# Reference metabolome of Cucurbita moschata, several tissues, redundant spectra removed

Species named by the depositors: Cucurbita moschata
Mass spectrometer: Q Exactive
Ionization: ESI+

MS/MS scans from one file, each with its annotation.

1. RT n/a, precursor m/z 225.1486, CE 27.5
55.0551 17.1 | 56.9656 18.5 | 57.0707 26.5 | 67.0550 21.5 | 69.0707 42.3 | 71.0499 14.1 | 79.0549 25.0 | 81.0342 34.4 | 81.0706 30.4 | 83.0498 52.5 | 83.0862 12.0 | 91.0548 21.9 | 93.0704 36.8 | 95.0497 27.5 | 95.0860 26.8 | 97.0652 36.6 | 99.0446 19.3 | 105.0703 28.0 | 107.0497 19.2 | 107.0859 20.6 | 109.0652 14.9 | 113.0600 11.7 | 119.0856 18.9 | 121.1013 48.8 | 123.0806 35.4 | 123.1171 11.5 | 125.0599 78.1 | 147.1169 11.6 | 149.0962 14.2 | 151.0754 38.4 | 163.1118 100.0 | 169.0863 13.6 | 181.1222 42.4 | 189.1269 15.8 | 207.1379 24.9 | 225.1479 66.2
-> Ion C13H21O3+, likely [M+H]+ of C13H20O3; structure open. (p = 0.71).
Fragment ions: 225.1479 = C13H21O3+ precursor; 207.1379 = C13H19O2+ (H2O lost); 189.1269 = C13H17O+ (2 H2O lost); 181.1222 = C11H17O2+ (C2H4O lost); 169.0863 = C9H13O3+ (C4H8 lost); 163.1118 = C11H15O+ (C2H6O2 lost); 151.0754 = C9H11O2+ (C4H10O lost); 149.0962 = C10H13O+ (C3H8O2 lost); 147.1169 = C11H15+ (C2H6O3 lost); 125.0599 = C7H9O2+ (C6H12O lost); 123.1171 = C9H15+ (C4H6O3 lost); 123.0806 = C8H11O+ (C5H10O2 lost); 121.1013 = C9H13+ (C4H8O3 lost); 119.0856 = C9H11+ (C4H10O3 lost); 113.0600 = C6H9O2+ (C7H12O lost); 109.0652 = C7H9O+ (C6H12O2 lost); 107.0859 = C8H11+ (C5H10O3 lost); 107.0497 = C7H7O+ (C6H14O2 lost); 105.0703 = C8H9+ (C5H12O3 lost); 99.0446 = C5H7O2+ (C8H14O lost); 97.0652 = C6H9O+ (C7H12O2 lost); 95.0860 = C7H11+ (C6H10O3 lost); 95.0497 = C6H7O+ (C7H14O2 lost); 93.0704 = C7H9+ (C6H12O3 lost); 91.0548 = C7H7+ (C6H14O3 lost); 83.0862 = C6H11+ (C7H10O3 lost); 83.0498 = C5H7O+ (C8H14O2 lost); 81.0706 = C6H9+ (C7H12O3 lost); 81.0342 = C5H5O+ (C8H16O2 lost); 79.0549 = C6H7+ (C7H14O3 lost); 71.0499 = C4H7O+ (C9H14O2 lost); 69.0707 = C5H9+ (C8H12O3 lost); 67.0550 = C5H7+ (C8H14O3 lost); 57.0707 = C4H9+ (C9H12O3 lost); 55.0551 = C4H7+ (C9H14O3 lost)

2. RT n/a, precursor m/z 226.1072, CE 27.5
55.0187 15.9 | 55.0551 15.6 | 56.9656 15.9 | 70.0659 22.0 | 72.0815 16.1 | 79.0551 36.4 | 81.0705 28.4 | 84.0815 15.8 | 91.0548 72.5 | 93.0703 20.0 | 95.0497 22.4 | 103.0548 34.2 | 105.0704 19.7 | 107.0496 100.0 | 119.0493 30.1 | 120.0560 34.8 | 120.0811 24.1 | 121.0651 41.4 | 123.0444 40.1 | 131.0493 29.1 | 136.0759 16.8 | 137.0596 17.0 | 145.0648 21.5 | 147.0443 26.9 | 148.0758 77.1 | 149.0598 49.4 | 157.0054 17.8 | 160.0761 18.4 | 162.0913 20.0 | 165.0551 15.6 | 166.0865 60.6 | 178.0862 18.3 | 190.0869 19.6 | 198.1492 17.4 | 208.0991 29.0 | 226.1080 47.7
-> Ion formula C11H16NO4+; adduct and structure open. (p = 1.00).
Fragment ions: 226.1080 = C11H16NO4+ precursor; 190.0869 = C11H12NO2+ (2 H2O lost); 178.0862 = C10H12NO2+ (CH4O2 lost); 166.0865 = C9H12NO2+ (C2H4O2 lost); 165.0551 = C9H9O3+ (C2H7NO lost); 162.0913 = C10H12NO+ (CH2O2 + H2O lost); 160.0761 = C10H10NO+ (CH6O3 lost); 149.0598 = C9H9O2+ (C2H7NO2 lost); 148.0758 = C9H10NO+ (C2H6O3 lost); 147.0443 = C9H7O2+ (C2H9NO2 lost); 145.0648 = C10H9O+ (CH7NO3 lost); 137.0596 = C8H9O2+ (C3H7NO2 lost); 136.0759 = C8H10NO+ (C3H6O3 lost); 131.0493 = C9H7O+ (C2H9NO3 lost); 123.0444 = C7H7O2+ (C4H9NO2 lost); 121.0651 = C8H9O+ (C3H7NO3 lost); 120.0811 = C8H10N+ (C3H6O4 lost); 119.0493 = C8H7O+ (C3H9NO3 lost); 107.0496 = C7H7O+ (C4H9NO3 lost); 105.0704 = C8H9+ (C3H7NO4 lost); 103.0548 = C8H7+ (C3H9NO4 lost); 95.0497 = C6H7O+ (C5H9NO3 lost); 93.0703 = C7H9+ (C4H7NO4 lost); 91.0548 = C7H7+ (C4H9NO4 lost); 84.0815 = C5H10N+ (C6H6O4 lost); 81.0705 = C6H9+ (C5H7NO4 lost); 79.0551 = C6H7+ (C5H9NO4 lost); 72.0815 = C4H10N+ (C7H6O4 lost); 70.0659 = C4H8N+ (C7H8O4 lost); 55.0551 = C4H7+ (C7H9NO4 lost); 55.0187 = C3H3O+ (C8H13NO3 lost)

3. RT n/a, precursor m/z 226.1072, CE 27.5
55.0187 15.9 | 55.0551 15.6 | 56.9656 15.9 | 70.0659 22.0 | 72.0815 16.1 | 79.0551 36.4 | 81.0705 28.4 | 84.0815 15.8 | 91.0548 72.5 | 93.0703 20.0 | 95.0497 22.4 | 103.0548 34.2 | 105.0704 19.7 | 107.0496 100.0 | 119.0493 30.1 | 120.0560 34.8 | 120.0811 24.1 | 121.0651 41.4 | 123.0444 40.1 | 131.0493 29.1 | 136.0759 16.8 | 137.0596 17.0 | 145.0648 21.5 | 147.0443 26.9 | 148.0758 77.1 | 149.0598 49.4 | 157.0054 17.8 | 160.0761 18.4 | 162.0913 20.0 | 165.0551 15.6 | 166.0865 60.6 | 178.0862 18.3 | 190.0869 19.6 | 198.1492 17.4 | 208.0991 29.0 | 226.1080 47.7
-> Ion formula C11H16NO4+; adduct and structure open. (p = 1.00).
Fragment ions: 226.1080 = C11H16NO4+ precursor; 190.0869 = C11H12NO2+ (2 H2O lost); 178.0862 = C10H12NO2+ (CH4O2 lost); 166.0865 = C9H12NO2+ (C2H4O2 lost); 165.0551 = C9H9O3+ (C2H7NO lost); 162.0913 = C10H12NO+ (CH2O2 + H2O lost); 160.0761 = C10H10NO+ (CH6O3 lost); 149.0598 = C9H9O2+ (C2H7NO2 lost); 148.0758 = C9H10NO+ (C2H6O3 lost); 147.0443 = C9H7O2+ (C2H9NO2 lost); 145.0648 = C10H9O+ (CH7NO3 lost); 137.0596 = C8H9O2+ (C3H7NO2 lost); 136.0759 = C8H10NO+ (C3H6O3 lost); 131.0493 = C9H7O+ (C2H9NO3 lost); 123.0444 = C7H7O2+ (C4H9NO2 lost); 121.0651 = C8H9O+ (C3H7NO3 lost); 120.0811 = C8H10N+ (C3H6O4 lost); 119.0493 = C8H7O+ (C3H9NO3 lost); 107.0496 = C7H7O+ (C4H9NO3 lost); 105.0704 = C8H9+ (C3H7NO4 lost); 103.0548 = C8H7+ (C3H9NO4 lost); 95.0497 = C6H7O+ (C5H9NO3 lost); 93.0703 = C7H9+ (C4H7NO4 lost); 91.0548 = C7H7+ (C4H9NO4 lost); 84.0815 = C5H10N+ (C6H6O4 lost); 81.0705 = C6H9+ (C5H7NO4 lost); 79.0551 = C6H7+ (C5H9NO4 lost); 72.0815 = C4H10N+ (C7H6O4 lost); 70.0659 = C4H8N+ (C7H8O4 lost); 55.0551 = C4H7+ (C7H9NO4 lost); 55.0187 = C3H3O+ (C8H13NO3 lost)
